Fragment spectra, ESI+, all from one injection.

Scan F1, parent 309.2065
strong (>30%): 291.196 [C18H27O3+ (loss of H2O)] 99.081 [C6H11O+] 193.123 [C12H17O2+ (loss of C6H12O2)] 71.086 [C5H11+]
medium (5-30%): 273.185 [C18H25O2+ (loss of 2 H2O)] 85.065 [C5H9O+] 151.112 [C10H15O+ (loss of C8H14O3)] 245.191 [C17H25O+ (loss of CH2O2 + H2O)] 175.112 [C12H15O+ (loss of C6H14O3)] 179.107 [C11H15O2+ (loss of C7H14O2)] 207.138 [C13H19O2+ (loss of C5H10O2)] 57.071 [C4H9+] 95.050 [C6H7O+] 95.086 [C7H11+] 93.071 [C7H9+] 309.206 [C18H29O4+ precursor] 137.096 [C9H13O+ (loss of C9H16O3)] 107.050 [C7H7O+] 107.086 [C8H11+] 177.091 [C11H13O2+ (loss of C7H16O2)] 91.055 [C7H7+] 67.055 [C5H7+]
Interpretation: The ion is C18H29O4+. RT = 241 s

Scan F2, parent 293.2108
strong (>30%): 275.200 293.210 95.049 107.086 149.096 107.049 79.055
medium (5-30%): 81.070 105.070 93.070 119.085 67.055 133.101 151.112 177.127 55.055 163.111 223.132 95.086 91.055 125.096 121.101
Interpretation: Unknown. RT = 214 s

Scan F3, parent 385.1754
strong (>30%): 367.165 [C21H23N2O4+ (loss of H2O)] 158.060 [C10H8NO+]
medium (5-30%): 385.175 [C21H25N2O5+ precursor] 307.144 [C19H19N2O2+ (loss of C2H6O3)] 130.065 [C9H8N+] 208.096 [C11H14NO3+ (loss of C10H11NO2)] 121.089 194.081 [C10H12NO3+ (loss of C11H13NO2)]
weak (<5%): 210.112 [C11H16NO3+ (loss of C10H9NO2)] 148.075 209.104 149.083 147.104 237.139 263.118
Interpretation: Likely formula C21H24N2O5 ([M+H]+, ion C21H25N2O5+). Class: Indoles and derivatives. RT = 200 s

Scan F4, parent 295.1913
strong (>30%): 137.060 [C8H9O2+ (loss of C9H18O2)] 277.180 [C17H25O3+ (loss of H2O)]
medium (5-30%): 81.071 [C6H9+] 249.185 [C16H25O2+ (loss of CH2O2)] 231.174 [C16H23O+ (loss of CH2O2 + H2O)] 111.044 [C6H7O2+ (loss of C11H20O2)] 95.086 [C7H11+] 109.065 [C7H9O+ (loss of C10H18O3)] 107.086 [C8H11+ (loss of C9H16O4)] 203.179 [C15H23+ (loss of C2H4O4)]
weak (<5%): 147.117 [C11H15+ (loss of C6H12O4)] 135.116 [C10H15+ (loss of C7H12O4)] 79.055 93.070 161.095 83.086 133.101 149.096 123.080 119.086 277.213 67.055
Interpretation: Likely formula C17H26O4 ([M+H]+, ion C17H27O4+). RT = 254 s

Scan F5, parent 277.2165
strong (>30%): 93.071 [C7H9+ (loss of C11H20O2)] 277.217 [C18H29O2+ precursor] 79.055 [C6H7+ (loss of C12H22O2)] 135.117 [C10H15+ (loss of C8H14O2)] 121.102 [C9H13+ (loss of C9H16O2)] 107.086 [C8H11+ (loss of C10H18O2)] 81.071 [C6H9+ (loss of C12H20O2)]
medium (5-30%): 67.055 [C5H7+] 95.086 [C7H11+ (loss of C11H18O2)] 149.133 [C11H17+ (loss of C7H12O2)] 69.071 [C5H9+] 91.055 [C7H7+ (loss of C11H22O2)] 109.102 [C8H13+ (loss of C10H16O2)] 133.101 [C10H13+ (loss of C8H16O2)] 55.055 [C4H7+] 119.086 [C9H11+ (loss of C9H18O2)] 105.071 [C8H9+ (loss of C10H20O2)] 83.086 [C6H11+ (loss of C12H18O2)] 147.117 [C11H15+ (loss of C7H14O2)] 235.169 [C15H23O2+ (loss of C3H6)] 97.102 [C7H13+ (loss of C11H16O2)] 161.133 [C12H17+ (loss of C6H12O2)]
Interpretation: The ion is C18H29O2+. RT = 262 s

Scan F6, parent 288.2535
strong (>30%): 106.087 [C4H12NO2+ (loss of C12H22O)] 88.076 [C4H10NO+] 288.253 [C16H34NO3+ precursor]
medium (5-30%): 227.200 [C14H27O2+ (loss of C2H7NO)] 70.066 [C4H8N+]
weak (<5%): 57.071 [C4H9+] 270.243 [C16H32NO2+ (loss of H2O)]
Interpretation: [M+H]+, C16H33NO3, C(CCCCCCC)CCCC(=O)N(CCO)CCO, Lauryl diethanolamide [level 2] Chain, branch and double-bond positions are not determined. RT = 245 s

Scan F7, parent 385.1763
strong (>30%): 385.175 [C21H25N2O5+ precursor] 325.154 [C19H21N2O3+ (loss of C2H4O2)] 367.165 [C21H23N2O4+ (loss of H2O)]
medium (5-30%): 158.060 [C10H8NO+] 136.112 [C9H14N+] 307.144 [C19H19N2O2+ (loss of C2H6O3)] 144.081 [C10H10N+] 335.140 [C20H19N2O3+ (loss of CH6O2)] 169.076 [C11H9N2+] 130.065 [C9H8N+] 383.399
weak (<5%): 223.086 [C11H13NO4+•] 339.171 [C20H23N2O3+ (loss of CH2O2)] 383.440 289.133 122.096 [C8H12N+] 192.102 [C11H14NO2+ (loss of C10H11NO3)] 176.071 [C10H10NO2+] 228.103 [C14H14NO2+ (loss of C7H11NO3)] 107.085 [C8H11+] 140.107 [C8H14NO+] 229.098 [C13H13N2O2+ (loss of C8H12O3)]
Interpretation: Likely formula C21H24N2O5 ([M+H]+, ion C21H25N2O5+). RT = 203 s

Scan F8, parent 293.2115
strong (>30%): 293.209 [C18H29O3+ precursor] 95.050 [C6H7O+ (loss of C12H22O2)] 275.202 [C18H27O2+ (loss of H2O)] 170.060 251.118 150.055
medium (5-30%): 81.070 [C6H9+] 93.070 [C7H9+] 223.133 [C13H19O3+ (loss of C5H10)] 107.086 [C8H11+ (loss of C10H18O3)] 137.096 [C9H13O+ (loss of C9H16O2)] 119.086 [C9H11+ (loss of C9H18O3)] 275.119 163.112 [C11H15O+ (loss of C7H14O2)] 83.086 [C6H11+] 149.096 [C10H13O+ (loss of C8H16O2)] 111.081 [C7H11O+ (loss of C11H18O2)] 95.086 [C7H11+ (loss of C11H18O3)] 265.133 67.055 [C5H7+] 105.070 [C8H9+ (loss of C10H20O3)] 55.055 [C4H7+]
Interpretation: The ion is C18H29O3+. RT = 227 s

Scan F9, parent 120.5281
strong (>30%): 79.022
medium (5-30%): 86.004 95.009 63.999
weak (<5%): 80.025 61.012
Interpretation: No annotation. RT = 207 s

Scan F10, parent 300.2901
strong (>30%): 300.289 [C18H38NO2+ precursor]
medium (5-30%): 104.071 [C4H10NO2+ (loss of C14H28)] 58.066 [C3H8N+] 57.071 [C4H9+] 283.174
weak (<5%): 71.086 [C5H11+] 89.060 85.102 [C6H13+] 269.959 50.988
Interpretation: The ion is C18H38NO2+. RT = 259 s.
Chance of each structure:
laurcetium, CCCCCCCCCCCC[N+](C)(C)CC(=O)OCC as [M]+: 6%
carboxymethyl-dimethyl-tetradecylazanium, CCCCCCCCCCCCCC[N+](C)(C)CC(=O)O as [M+H]+: 4%
something else: 90%

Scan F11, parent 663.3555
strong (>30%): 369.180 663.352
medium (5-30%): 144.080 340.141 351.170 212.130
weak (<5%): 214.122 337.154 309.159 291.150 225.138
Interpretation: No confident match or formula. RT = 216 s

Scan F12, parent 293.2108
strong (>30%): 275.200 [C18H27O2+ (loss of H2O)] 107.086 [C8H11+ (loss of C10H18O3)] 293.211 [C18H29O3+ precursor] 125.096 [C8H13O+ (loss of C10H16O2)] 95.049 [C6H7O+ (loss of C12H22O2)] 93.070 [C7H9+]
medium (5-30%): 149.096 [C10H13O+ (loss of C8H16O2)] 133.101 [C10H13+ (loss of C8H16O3)] 81.070 [C6H9+] 79.055 [C6H7+] 105.070 [C8H9+ (loss of C10H20O3)] 119.086 [C9H11+ (loss of C9H18O3)] 121.101 [C9H13+ (loss of C9H16O3)] 107.049 [C7H7O+ (loss of C11H22O2)] 67.055 [C5H7+] 163.111 [C11H15O+ (loss of C7H14O2)] 95.086 [C7H11+ (loss of C11H18O3)] 147.117 [C11H15+ (loss of C7H14O3)] 257.189 109.101 [C8H13+ (loss of C10H16O3)] 91.055 [C7H7+] 223.133 [C13H19O3+ (loss of C5H10)]
Interpretation: The ion is C18H29O3+. Class: Fatty Acyls. RT = 216 s

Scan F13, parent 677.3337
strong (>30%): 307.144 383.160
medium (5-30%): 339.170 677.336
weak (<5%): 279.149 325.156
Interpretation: No confident match or formula. RT = 204 s

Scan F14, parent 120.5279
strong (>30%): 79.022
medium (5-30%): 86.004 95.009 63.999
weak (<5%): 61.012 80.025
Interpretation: Unassigned. RT = 227 s

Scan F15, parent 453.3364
strong (>30%): 453.338 [C30H45O3+ precursor] 435.326 [C30H43O2+ (loss of H2O)] 175.148 [C13H19+] 107.086 [C8H11+] 119.085 [C9H11+] 95.086 [C7H11+] 121.101 [C9H13+]
medium (5-30%): 177.164 [C13H21+] 105.070 [C8H9+] 173.132 [C13H17+] 109.102 [C8H13+] 145.101 [C11H13+] 189.164 [C14H21+] 213.164 [C16H21+] 201.164 [C15H21+] 135.117 [C10H15+] 81.071 [C6H9+] 163.148 [C12H19+] 149.132 [C11H17+] 407.331 [C29H43O+ (loss of CH2O2)] 383.389 187.148 [C14H19+]
Interpretation: The ion is C30H45O3+. Class: Prenol lipids. RT = 238 s

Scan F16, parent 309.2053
strong (>30%): 113.060 [C6H9O2+ (loss of C12H20O2)] 291.195
medium (5-30%): 95.049 [C6H7O+] 85.065 [C5H9O+] 109.065 [C7H9O+] 135.080 [C9H11O+ (loss of C9H18O3)] 57.034 [C3H5O+] 67.055 [C5H7+] 273.184 309.201 79.055 [C6H7+] 107.086 [C8H11+] 81.070 [C6H9+] 95.086 [C7H11+] 217.158 145.101 [C11H13+ (loss of C7H16O4)]
weak (<5%): 91.055 131.085 149.096 193.122 161.095 93.070
Interpretation: The ion is C18H29O4+. RT = 224 s.
Chance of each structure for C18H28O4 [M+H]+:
9-L1-PhytoP (LMFA02030005), CCC1=C(C=CC(O)CCCCCCCC(=O)O)CCC1=O: 11%
something else: 89%

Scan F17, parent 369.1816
strong (>30%): 369.180 [C21H25N2O4+ precursor]
medium (5-30%): 122.096 [C8H12N+] 309.159 [C19H21N2O2+ (loss of C2H4O2)] 337.155 [C20H21N2O3+ (loss of CH4O)]
weak (<5%): 214.050 [C12H8NO3+ (loss of C9H17NO)] 291.149 [C19H19N2O+ (loss of C2H6O3)] 228.064 108.081 [C7H10N+] 280.133 [C18H18NO2+ (loss of C3H7NO2)] 360.174 150.091 [C9H12NO+] 281.165 [C18H21N2O+ (loss of C3H4O3)] 160.075 [C10H10NO+] 172.075 200.070 174.055 [C10H8NO2+ (loss of C11H17NO2)] 170.060 [C11H8NO+ (loss of C10H17NO3)] 252.138 [C17H18NO+ (loss of C4H7NO3)] 264.138 [C18H18NO+ (loss of C3H7NO3)] 144.080 240.065 119.085 [C9H11+]
Interpretation: Likely formula C21H24N2O4 ([M+H]+, ion C21H25N2O4+). RT = 202 s

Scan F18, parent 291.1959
strong (>30%): 273.185 [C18H25O2+ (loss of H2O)] 291.195 [C18H27O3+ precursor] 119.086 [C9H11+ (loss of C9H16O3)] 147.081 [C10H11O+ (loss of C8H16O2)] 81.071 [C6H9+] 97.102 [C7H13+ (loss of C11H14O3)] 79.055 [C6H7+]
medium (5-30%): 91.055 [C7H7+] 145.101 [C11H13+ (loss of C7H14O3)] 67.055 [C5H7+] 131.085 [C10H11+ (loss of C8H16O3)] 117.070 [C9H9+ (loss of C9H18O3)] 93.071 [C7H9+ (loss of C11H18O3)] 125.096 [C8H13O+ (loss of C10H14O2)] 121.065 [C8H9O+ (loss of C10H18O2)] 105.071 [C8H9+ (loss of C10H18O3)] 55.055 [C4H7+] 107.086 [C8H11+ (loss of C10H16O3)] 135.080 [C9H11O+ (loss of C9H16O2)] 189.112 83.086 [C6H11+] 157.101 [C12H13+ (loss of C6H14O3)]
Interpretation: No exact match. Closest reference: FA 18:2;O3 ([M+H-2H2O]+ 293.2111), shifted by -2.0157 (-H2). 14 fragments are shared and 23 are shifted. That gives C18H27O3+. The link is tentative. RT = 201 s

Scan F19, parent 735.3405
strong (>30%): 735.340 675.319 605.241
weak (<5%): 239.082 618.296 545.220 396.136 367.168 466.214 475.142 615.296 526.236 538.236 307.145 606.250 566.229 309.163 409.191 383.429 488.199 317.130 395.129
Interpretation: Unassigned. RT = 228 s

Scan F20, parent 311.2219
strong (>30%): 275.201 [C18H27O2+ (loss of 2 H2O)] 293.211 [C18H29O3+ (loss of H2O)] 107.086 [C8H11+] 55.055 [C4H7+] 83.086 [C6H11+] 81.071 [C6H9+] 93.071 [C7H9+] 125.096 [C8H13O+ (loss of C10H18O3)] 97.102 [C7H13+] 67.055 [C5H7+] 95.050 [C6H7O+] 189.112 [C9H17O4+ (loss of C9H14)] 57.071 [C4H9+]
medium (5-30%): 109.102 [C8H13+] 85.065 [C5H9O+] 311.221 [C18H31O4+ precursor] 95.086 [C7H11+] 79.055 [C6H7+] 83.050 [C5H7O+] 149.096 [C10H13O+ (loss of C8H18O3)] 163.112 [C11H15O+ (loss of C7H16O3)] 121.101 [C9H13+ (loss of C9H18O4)]
Interpretation: The ion is C18H31O4+. Class: Fatty Acyls. RT = 215 s

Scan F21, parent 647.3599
strong (>30%): 353.186 [C21H25N2O3+] 647.359 [C40H47N4O4+ precursor]
medium (5-30%): 256.133 [C16H18NO2+] 321.160 [C20H21N2O2+] 196.112 [C14H14N+] 138.092 [C8H12NO+]
weak (<5%): 240.102 254.118 216.103 307.180 293.165 100.076
Interpretation: Likely formula C40H46N4O4 ([M+H]+, ion C40H47N4O4+). RT = 230 s.
Chance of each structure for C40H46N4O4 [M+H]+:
CCC12CC34CC(C(=O)OC)=C5Nc6ccccc6C5(CCN3C1C1CC3(CC)C5OC5CN5CCC6(c7ccccc7NC16O2)C53)C4 (in silico): 13%
Criophylline, CCC12CC(C(=O)OC)C3=Nc4ccccc4C34CCN(C(c3ccc5c(c3)C3CCN6CC7OC7C7(CC)CCC3(N5)C67)C3OC31)C42: 3%
something else: 84%

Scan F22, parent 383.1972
strong (>30%): 383.197 [C22H27N2O4+ precursor] 323.176 [C20H23N2O2+ (loss of C2H4O2)] 174.092 [C11H12NO+] 253.097 [C15H13N2O2+ (loss of C7H14O2)]
medium (5-30%): 200.107 [C13H14NO+ (loss of C9H13NO3)] 351.171 [C21H23N2O3+ (loss of CH4O)] 201.102 [C12H13N2O+ (loss of C10H14O3)] 226.087 [C14H12NO2+ (loss of C8H15NO2)] 214.087 [C13H12NO2+ (loss of C9H15NO2)] 266.154 [C18H20NO+ (loss of C4H7NO3)]
weak (<5%): 246.113 [C14H16NO3+ (loss of C8H11NO)] 333.159 [C21H21N2O2+ (loss of CH6O2)] 365.187 [C22H25N2O3+ (loss of H2O)] 138.092 [C8H12NO+] 198.091 [C13H12NO+ (loss of C9H15NO3)] 258.113 136.076 186.091 173.083 124.076 280.170 229.133
Interpretation: The ion is C22H27N2O4+. RT = 201 s

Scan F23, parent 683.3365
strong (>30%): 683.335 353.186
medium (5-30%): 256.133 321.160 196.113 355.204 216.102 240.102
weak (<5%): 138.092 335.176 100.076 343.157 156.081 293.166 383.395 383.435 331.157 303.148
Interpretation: No confident match or formula. RT = 243 s

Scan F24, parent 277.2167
strong (>30%): 93.071 [C7H9+ (loss of C11H20O2)] 277.216 [C18H29O2+ precursor] 79.055 [C6H7+ (loss of C12H22O2)] 121.102 [C9H13+ (loss of C9H16O2)] 107.086 [C8H11+ (loss of C10H18O2)] 135.117 [C10H15+ (loss of C8H14O2)] 81.071 [C6H9+ (loss of C12H20O2)]
medium (5-30%): 95.086 [C7H11+ (loss of C11H18O2)] 67.055 [C5H7+] 149.133 [C11H17+ (loss of C7H12O2)] 69.071 [C5H9+] 133.101 [C10H13+ (loss of C8H16O2)] 55.055 [C4H7+] 91.055 [C7H7+ (loss of C11H22O2)] 105.070 [C8H9+ (loss of C10H20O2)] 119.086 [C9H11+ (loss of C9H18O2)] 109.102 [C8H13+ (loss of C10H16O2)] 131.085 [C10H11+ (loss of C8H18O2)] 83.086 [C6H11+ (loss of C12H18O2)] 147.116
weak (<5%): 95.050 [C6H7O+ (loss of C12H22O)] 143.086 [C11H11+ (loss of C7H18O2)]
Interpretation: The ion is C18H29O2+. Class: Fatty Acyls. RT = 257 s

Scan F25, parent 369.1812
strong (>30%): 172.076 [C11H10NO+ (loss of C10H15NO3)] 369.181 [C21H25N2O4+ precursor] 309.160 [C19H21N2O2+ (loss of C2H4O2)] 281.165 [C18H21N2O+ (loss of C3H4O3)]
medium (5-30%): 341.186 [C20H25N2O3+ (loss of CO)] 122.097 [C8H12N+] 150.092 [C9H12NO+] 144.081 [C10H10N+] 236.144 [C17H18N+ (loss of C4H7NO4)] 173.071 [C10H9N2O+ (loss of C11H16O3)]
weak (<5%): 337.155 [C20H21N2O3+ (loss of CH4O)] 323.176 111.081 253.170 263.154
Interpretation: The ion is C21H25N2O4+. RT = 212 s

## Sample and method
Organism: Tabernaemontana bovina
Instrument: Q Exactive
Preparation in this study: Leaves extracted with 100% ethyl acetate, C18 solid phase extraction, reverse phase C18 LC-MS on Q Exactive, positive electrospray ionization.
Extract: ethyl acetate (100%)
Material: leaves
Method: Q Exactive, reverse phase C18, ESI positive
Title: sdiv ecometabolomics toydataset
